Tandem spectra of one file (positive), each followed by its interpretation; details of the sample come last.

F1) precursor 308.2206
**Very strong** 308.2216 [precursor]; 290.2107 [C18H28NO2+ (H2O lost)]
**Medium** 291.2119; 262.2147 [C17H28NO+ (CH2O2 lost)]; 136.0742 [C8H10NO+]; 179.1321
**Weak** 122.0587 [C7H8NO+]; 137.0837; 145.0282 [C9H5O2+]; 192.1444; 129.0710; 123.0694; 206.1585; 177.0599; 251.1502; 105.0685 [C8H9+]; 263.2186; 223.1098; 220.1702; 133.0468; 175.0845; 233.1827
Assignment: Ion C18H30NO3+, likely [M+H]+ of C18H29NO3; structure open. (p = 0.93). Retention 5.4 min.

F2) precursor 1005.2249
**Very strong** 255.0650 [C15H11O4+]
**Strong** 503.1168 [C24H23O12+]
**Medium** 256.0678; 504.1191
**Weak** 257.0695; 505.1230; 301.0696; 285.0750; 129.1002; 171.0702
Assignment: The ion is C48H45O24+. (p = 0.95). Retention 4.1 min.
Ranked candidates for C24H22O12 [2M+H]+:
  Malonyldaidzin, O=C(O)CC(=O)OCC1OC(Oc2ccc3c(=O)c(-c4ccc(O)cc4)coc3c2)C(O)C(O)C1O (0.30)
  O=C(O)CC(=O)OCC1OC(Oc2cc(O)c3c(=O)cc(-c4ccccc4)oc3c2)C(O)C(O)C1O (0.04)
  other (0.66)

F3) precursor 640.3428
**Very strong** 337.2717 [C21H37O3+]
**Strong** 188.0908 [C8H14NO4+]
**Medium** 220.0339; 556.2966; 122.0627; 206.1001 [C8H16NO5+]; 170.0817 [C8H12NO3+]; 338.2743; 286.9893; 557.3015; 461.2092; 604.3301; 538.2870
**Weak** 294.0715 [C10H17NO7P+]; 152.0731; 140.0735; 216.9868; 276.0574; 437.1798; 268.0640; 263.2355 [C18H31O+]; 638.3639
Assignment: Ion C29H55NO12P+, likely [M+H]+ of C29H54NO12P; structure open. Likely class: Glycerophospholipids. (p = 0.93). Retention 8.3 min.
Ranked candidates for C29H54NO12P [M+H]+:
  CCCCCC=CCC=CCCCCCCCC(=O)OCC(O)COP(=O)(O)OCCNCC1(O)OCC(O)C(O)C1O (0.44)
  CCCCCC=CCC=CCCCCCCCC(=O)OC(CO)COP(=O)(O)OCCNCC1(O)OCC(O)C(O)C1O (0.27)
  Hexosyl LPE 18:2, CCCCCC=CCC=CCCCCCCCC(=O)OC(CO)COP(=O)(O)OCCNC1OC(CO)C(O)C(O)C1O (0.06)
  other (0.23)

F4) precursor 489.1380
**Very strong** 285.0759 [C16H13O5+]
**Medium** 286.0792; 287.0558 [C15H11O6+]
**Weak** 270.0524; 288.0580; 225.0506
Assignment: Ion C24H25O11+, likely [M+H]+ of C24H24O11; structure open. (p = 0.94). Retention 4.5 min.
Ranked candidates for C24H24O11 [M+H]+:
  Acetylglycitin, COc1cc2c(=O)c(-c3ccc(O)cc3)coc2cc1OC1OC(COC(C)=O)C(O)C(O)C1O (0.09)
  COc1ccc(-c2cc(=O)c3c(O)cc(OC4OC(COC(C)=O)C(O)C(O)C4O)cc3o2)cc1 (0.05)
  other (0.86)

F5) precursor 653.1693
**Very strong** 331.0807 [C17H15O7+]
**Medium** 207.0665; 332.0851
**Weak** 181.0488 [C9H9O4+]; 175.0388 [C10H7O3+]; 315.0471; 129.1025; 333.0850; 287.0556; 177.0534; 120.0810; 110.0718; 274.1306; 358.1611; 197.1658; 600.7591; 136.0731; 170.1090; 209.1006; 258.1331; 333.1544; 237.1167
Assignment: The ion is C29H33O17+. (p = 0.96). Retention 4.4 min.

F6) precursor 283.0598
**Very strong** 225.0542 [C14H9O3+ (C2H2O2 lost)]; 253.0490 [C15H9O4+ (CH2O lost)]
**Strong** 283.0593 [precursor]
**Medium** 197.0586 [C13H9O2+ (C3H2O3 lost)]; 141.0677; 169.0638 [C12H9O+]; 254.0548; 227.0700 [C14H11O3+ (C2O2 lost)]; 226.0567
**Weak** 183.0440 [C12H7O2+]; 255.0603; 155.0501; 198.0631; 170.0708; 137.0235; 153.0681; 252.0482; 115.0534; 128.0625; 196.0510; 224.0475; 157.0638
Assignment: Ion C16H11O5+, likely [M+H]+ of C16H10O5; structure open. Likely class: Isoflavonoids. (p = 0.97). Retention 6.0 min.
Ranked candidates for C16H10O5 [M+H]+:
  Pseudobaptigenin, O=c1c(-c2ccc3c(c2)OCO3)coc2cc(O)ccc12 (0.21)
  Dehydromaackiain, Oc1ccc2c(c1)OCc1c-2oc2cc3c(cc12)OCO3 (0.06)
  other (0.73)

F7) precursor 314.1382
**Very strong** 177.0539 [C10H9O3+]
**Strong** 145.0279 [C9H5O2+]; 121.0631 [C8H9O+]
**Medium** 117.0327 [C8H5O+]; 149.0609; 178.0570; 103.0549 [C8H7+]
**Weak** 146.0326; 300.0608; 314.1354 [precursor]; 202.0740; 240.1715; 106.0398; 149.1030; 283.0929; 167.9975; 180.0625; 204.0703; 163.0342; 197.0903; 104.0611; 173.1072
Assignment: C18H19NO4, [M+H]+: feruloyltyramine or an isomer (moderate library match). COc1cc(C=CC(=O)NCCc2ccc(O)cc2)ccc1O. Class: Benzenoids / Phenols. Retention 4.9 min.

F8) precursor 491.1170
**Very strong** 285.0756 [C16H13O5+]
**Strong** 287.0544 [C15H11O6+]
**Medium** 286.0778
**Weak** 288.0586; 270.0521; 220.0815; 225.0541; 331.0811; 181.0495; 129.1022; 229.0892; 241.0488; 269.0453; 271.0532; 133.0974; 231.0687
Assignment: The ion is C23H23O12+. (p = 0.94). Retention 4.5 min.

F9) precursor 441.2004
**Very strong** 177.0541 [C10H9O3+]
**Strong** 145.0276 [C9H5O2+]
**Medium** 265.1542 [C14H21N2O3+]; 178.0568
**Weak** 117.0326 [C8H5O+]; 149.0579; 146.0280; 147.0425; 195.1403; 163.0363; 179.0581; 300.1179; 248.1292; 97.0284; 266.1577; 150.0580; 284.1656; 174.1011; 233.0572; 230.0842; 186.0636; 177.0203
Assignment: Level 3: C24H28N2O6 | [M+H]+ | Diferuloyl putrescine or isomer | COc1cc(C=CC(=O)NCCCCNC(=O)C=Cc2ccc(O)c(OC)c2)ccc1O. Class: Phenols. Retention 4.9 min.

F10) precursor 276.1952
**Very strong** 218.1531 [C14H20NO+ (C3H6O lost)]
**Medium** 219.1556; 190.1207 [C12H16NO+ (C5H10O lost)]
**Weak** 148.0755 [C9H10NO+]; 202.1215 [C13H16NO+ (C4H10O lost)]; 188.1057 [C12H14NO+ (C5H12O lost)]; 178.1211 [C11H16NO+ (C6H10O lost)]; 176.1064 [C11H14NO+]; 174.0900 [C11H12NO+]; 189.1132; 203.1260; 162.0903; 173.1187; 175.0966; 191.1232; 146.0974; 150.0914; 120.0812; 160.0736; 147.0686; 174.0238; 276.1945 [precursor]
Assignment: Ion C17H26NO2+, likely [M+H]+ of C17H25NO2; structure open. (p = 0.92). Retention 4.4 min.

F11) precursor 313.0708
**Very strong** 180.0055
**Strong** 313.0708 [precursor]
**Medium** 298.0466 [C16H10O6+•]
**Weak** 280.0370; 181.0090; 198.0154; 195.0288 [C9H7O5+]; 295.0582; 281.0433; 299.0498; 297.0417; 122.0004; 137.0222; 124.0148; 255.0644; 199.0167; 182.0090; 152.0098
Assignment: Ion C17H13O6+, likely [M+H]+ of C17H12O6; structure open. (p = 1.00). Retention 6.0 min.
Ranked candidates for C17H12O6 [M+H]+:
  Betavulgarin, COc1c2c(cc3occ(-c4ccccc4O)c(=O)c13)OCO2 (0.49)
  other (0.51)

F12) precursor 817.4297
**Very strong** 817.4307 [precursor]
**Medium** 641.3983 [C36H58NaO8+]; 623.3882; 205.1949 [C15H25+]; 203.1784 [C15H23+]; 624.3923; 191.1790 [C14H23+]; 642.4005
**Weak** 440.3581 [C28H49NaO2+•]; 439.3548; 655.3759 [C36H56NaO9+]; 261.1796 [C15H26NaO2+]; 217.0262; 731.3551 [C37H56NaO13+ (C5H10O lost)]; 189.1656; 393.3557; 109.1001 [C8H13+]; 247.1660 [C14H24NaO2+]; 315.0379; 377.0287; 199.0202 [C6H8NaO6+]; 222.0824
Assignment: Ion C42H66NaO14+, likely [M+Na]+ of C42H66O14; structure open. Likely class: Prenol lipids. (p = 0.93). Retention 6.6 min.
Ranked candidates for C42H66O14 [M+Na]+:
  Wedelin, CC1(C)CCC2(C(=O)OC3OC(CO)C(O)C(O)C3O)CCC3(C)C(=CCC4C5(C)CCC(OC6OC(C(=O)O)C(O)C(O)C6O)C(C)(C)C5CCC43C)C2C1 (0.30)
  CC1CCC2(C(=O)OC3OC(CO)C(O)C(O)C3O)CCC3(C)C(=CCC4C5(C)CCC(OC6OC(C(=O)O)C(O)C(O)C6O)C(C)(C)C5CCC43C)C2C1C (0.13)
  CC1(C(=O)O)CCC2(C)CCC3(C)C(=CCC4C5(C)CCC(OC6OC(CO)C(O)C(O)C6OC6OC(C(=O)O)C(O)C(O)C6O)C(C)(C)C5CCC43C)C2C1 (0.07)
  CC1(C(=O)OC2OC(CO)C(O)C(O)C2O)CCC2(C)CCC3(C)C(=CCC4C5(C)CCC(OC6OC(C(=O)O)C(O)C(O)C6O)C(C)(C)C5CCC43C)C2C1 (0.07)
  other (0.43)

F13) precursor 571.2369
**Very strong** 120.0803 [C8H10N+]; 166.0860 [C9H12NO2+]
**Strong** 186.0904 [C12H12NO+]; 360.1601 [C23H22NO3+]; 232.0970 [C13H14NO3+]; 553.2275 [C28H33N4O8+ (H2O lost)]
**Medium** 271.0603; 406.1622; 129.1004; 130.0490 [C5H8NO3+]; 554.2349 [C28H34N4O8+•]; 151.0396 [C8H7O3+]; 187.0930; 278.1042 [C17H14N2O2+•]; 345.0307; 167.0826; 471.0654; 342.1477; 388.1440 [C16H24N2O9+•]; 295.1238; 571.2377 [precursor]; 241.0799 [C10H13N2O5+]
Assignment: Ion C28H35N4O9+, likely [M+H]+ of C28H34N4O9; structure open. Likely class: Carboxylic acids and derivatives. (p = 0.91). Retention 4.6 min.

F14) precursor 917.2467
**Very strong** 255.0650 [C15H11O4+]
**Medium** 459.1278 [C23H23O10+]; 256.0677
**Weak** 460.1281; 257.0694; 120.0780; 271.0576; 171.0763; 226.1152; 127.0839; 288.1164
Assignment: The ion is C46H45O20+. (p = 0.95). Retention 4.5 min.

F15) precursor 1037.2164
**Very strong** 271.0601 [C15H11O5+]
**Strong** 519.1115
**Medium** 272.0629; 520.1152
**Weak** 521.1151; 273.0636; 433.1112
Assignment: The ion is C48H45O26+. (p = 0.96). Retention 4.6 min.

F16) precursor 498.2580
**Very strong** 177.0542 [C10H9O3+]
**Strong** 322.2124 [C17H28N3O3+]; 234.1123 [C13H16NO3+]
**Medium** 145.0283 [C9H5O2+]; 498.2559 [precursor]; 305.1861 [C17H25N2O3+]
**Weak** 323.2151; 178.0583; 251.1391; 235.1153; 248.1280; 146.0312; 271.0612; 117.0320; 304.1984; 233.1292; 350.2023; 306.1882; 481.2381; 149.0587; 129.1015; 130.0846
Assignment: Tentative: Di-feruloyl-spermidine (C27H35N3O6, [M+H]+), COc1cc(C=CC(=O)NCCCCNCCCNC(=O)C=Cc2ccc(O)c(OC)c2)ccc1O, or a close isomer. (Phenols). Retention 4.0 min.

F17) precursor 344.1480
**Very strong** 177.0544 [C10H9O3+]; 145.0279 [C9H5O2+]
**Medium** 151.0736 [C9H11O2+]; 117.0329 [C8H5O+]; 178.0565; 149.0586 [C9H9O2+]
**Weak** 119.0477 [C8H7O+]; 146.0295; 250.0547; 136.0516; 265.0844; 233.0564; 106.0397; 147.0374; 91.0524; 219.0793; 234.0679; 237.0882; 285.1324; 202.0751; 173.1386; 295.0624
Assignment: C19H21NO5, [M+H]+: n-feruloyl-3-methoxytyramine or an isomer (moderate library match). COc1cc(C=CC(O)=NCCc2ccc(O)c(OC)c2)ccc1O. Belongs to Cinnamic acids and derivatives. Retention 5.0 min.

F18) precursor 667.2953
**Very strong** 510.2238; 337.1167 [C19H17N2O4+]
**Strong** 338.1243; 369.1434 [C20H21N2O5+]; 339.1301; 452.2161 [C25H30N3O5+]; 370.1482 [C17H24NO8+]; 511.2245; 129.1025 [C6H13N2O+]; 622.0266; 478.1995 [C31H28NO4+]; 635.2648 [C33H39N4O9+ (CH4O lost)]
**Medium** 479.1994 [C23H31N2O9+]; 311.1388 [C18H19N2O3+]; 494.1890 [C26H28N3O7+]; 120.0778; 599.2460 [C33H35N4O7+ (CH8O3 lost)]; 140.0735; 340.1366 [C16H22NO7+]; 183.0768 [C8H11N2O3+]; 309.1197; 226.1189 [C10H16N3O3+]
Assignment: Ion C34H43N4O10+, likely [M+H]+ of C34H42N4O10; structure open. Likely class: Tetrapyrroles and derivatives. (p = 0.91). Retention 4.2 min.
Ranked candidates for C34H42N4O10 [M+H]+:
  COC(=O)C1C(=O)c2c([nH]c(CC3NC(=O)C(C)=C3CCO)c2C)C1c1[nH]c(CC2NC(=O)C(C(O)CO)=C2C)c(C)c1CCC(=O)O (in silico) (0.16)
  other (0.84)

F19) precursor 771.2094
**Very strong** 207.0644 [C11H11O4+]
**Strong** 255.0639 [C15H11O4+]
**Medium** 175.0379 [C10H7O3+]; 208.0690; 705.1790 [C36H33O15+ (CH6O3 lost)]
**Weak** 735.1893 [C37H35O16+ (2 H2O lost)]; 681.1752 [C34H33O15+ (C3H6O3 lost)]; 337.0708 [C19H13O6+]; 369.1154 [C17H21O9+]; 171.0746; 256.0670; 283.0592 [C16H11O5+]; 249.0766 [C13H13O5+]; 367.0826 [C20H15O7+]; 226.1193; 481.1128 [C25H21O10+]; 651.1689 [C33H31O14+]; 155.0798; 503.1165 [C24H23O12+]; 615.1453; 753.1927; 349.0678 [C20H13O6+]
Assignment: The ion is C37H39O18+. (p = 0.99). Retention 4.1 min.

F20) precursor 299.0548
**Very strong** 299.0546 [precursor]
**Medium** 269.0442 [C15H9O5+ (CH2O lost)]; 123.0076
**Weak** 271.0587 [C15H11O5+ (CO lost)]; 241.0473 [C14H9O4+ (C2H2O2 lost)]; 225.0544 [C14H9O3+ (C2H2O3 lost)]; 270.0509 [C15H10O5+•]; 169.0655 [C12H9O+]; 243.0680; 119.0470; 244.0685; 147.0437 [C9H7O2+]; 181.0141; 151.0027; 195.0433 [C13H7O2+]; 197.0590 [C13H9O2+]; 223.0391; 199.0373 [C12H7O3+]; 141.0679; 107.0119; 213.0558; 297.0381
Assignment: Ion C16H11O6+, likely [M+H]+ of C16H10O6; structure open. (p = 0.91). Retention 6.5 min.

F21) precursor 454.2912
**Very strong** 313.2729 [C19H37O3+]
**Medium** 314.2747; 282.2751
**Weak** 184.0726 [C5H15NO4P+]; 155.0102 [C3H8O5P+]; 283.2817; 315.2797; 239.2382; 257.2515; 109.0995 [C8H13+]; 125.0066; 259.0927 [C8H20O7P+]; 393.2341; 216.0706; 337.2002; 171.1178; 131.0003; 452.2761; 125.1023; 205.0155; 269.0862; 177.9935
Assignment: The ion is C21H45NO7P+. Likely class: Glycerophospholipids. (p = 1.00). Retention 8.7 min.

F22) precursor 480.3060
**Very strong** 184.0727 [C5H15NO4P+]
**Medium** 104.1061 [C5H14NO+]; 480.3061 [precursor]; 185.0750; 125.0000 [C2H6O4P+]
**Weak** 231.0573; 332.1278; 178.1342; 289.0578; 123.0715; 239.1006; 437.2588; 166.0622 [C5H13NO3P+]; 469.2737; 134.0704; 374.3196; 121.1011 [C9H13+]; 162.1371; 227.0033; 390.9653; 449.2418; 191.0271
Assignment: Lipid: LPC 15:1 (C23H46NO7P, [M+H]+). Retention 7.9 min.

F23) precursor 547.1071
**Very strong** 299.0551 [C16H11O6+]
**Medium** 300.0578; 147.0443
**Weak** 341.0643; 492.2777; 127.0399; 337.2531; 382.2120; 159.0260; 145.0504; 204.0990; 364.2000; 156.0316; 205.1068; 301.0638; 109.0283 [C6H5O2+]; 342.0708; 400.2242; 218.1617; 129.0172 [C5H5O4+]; 227.1408; 128.0471
Assignment: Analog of Luteolin 7-O-(6''-malonylglucoside) (O=C(O)CC(=O)OCC1OC(Oc2cc(O)c3c(=O)cc(-c4ccc(O)c(O)c4)oc3c2)C(O)C(O)C1O); mass difference +12.0000, +C. Ion C25H23O14+, neutral C25H22O14. The formula is firmer than the structure. Retention 5.6 min.

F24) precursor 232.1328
**Very strong** 204.1011 [C12H14NO2+ (C2H4 lost)]
**Strong** 189.0787 [C11H11NO2+•]
**Medium** 175.0987 [C11H13NO+•]; 232.1324 [precursor]
**Weak** 162.0904 [C10H12NO+ (C4H6O lost)]; 176.1053 [C11H14NO+ (C3H4O lost)]; 161.0823; 190.0819; 203.0932; 174.0905 [C11H12NO+ (C3H6O lost)]; 146.0949 [C10H12N+ (C4H6O2 lost)]; 148.1125 [C10H14N+ (C4H4O2 lost)]; 135.1026; 132.0791 [C9H10N+]; 205.1056; 206.1126; 158.0985; 160.0761 [C10H10NO+ (C4H8O lost)]; 134.0934; 202.0872; 217.1091; 177.1066
Assignment: The ion is C14H18NO2+. (p = 0.99). Retention 6.0 min.
Ranked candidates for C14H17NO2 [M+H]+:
  6-ethoxy-2,2,4-trimethylquinolin-8-one, CCOC1=CC(=O)C2=NC(C)(C)C=C(C)C2=C1 (0.17)
  other (0.83)

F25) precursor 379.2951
**Very strong** 344.2570 [C22H34NO2+ (H2O + NH3 lost)]; 361.2828 [C22H37N2O2+ (H2O lost)]
**Strong** 273.1858; 147.0800 [C10H11O+]; 245.1887 [C17H25O+]
**Medium** 163.0745 [C10H11O2+]; 151.0747 [C9H11O2+]; 362.2865; 175.1116 [C12H15O+]; 185.0969 [C13H13O+]; 345.2606; 227.1788; 255.1727; 290.2099 [C18H28NO2+ (C4H11NO lost)]; 175.0758 [C11H11O2+]; 171.1169 [C13H15+]; 161.0944 [C11H13O+]; 189.0904 [C12H13O2+]; 203.1032; 129.0711; 135.0800 [C9H11O+]; 131.0844 [C10H11+]
Assignment: Best ion formula, uncertain: C22H39N2O3+. (p = 0.81). Retention 6.4 min.

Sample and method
Source given for the study: Mus musculus
MS platform: maXis
Preparation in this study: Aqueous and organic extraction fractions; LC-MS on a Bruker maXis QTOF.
Extract: aqueous
Material: chow diet
Title: Mouse dataset
Repository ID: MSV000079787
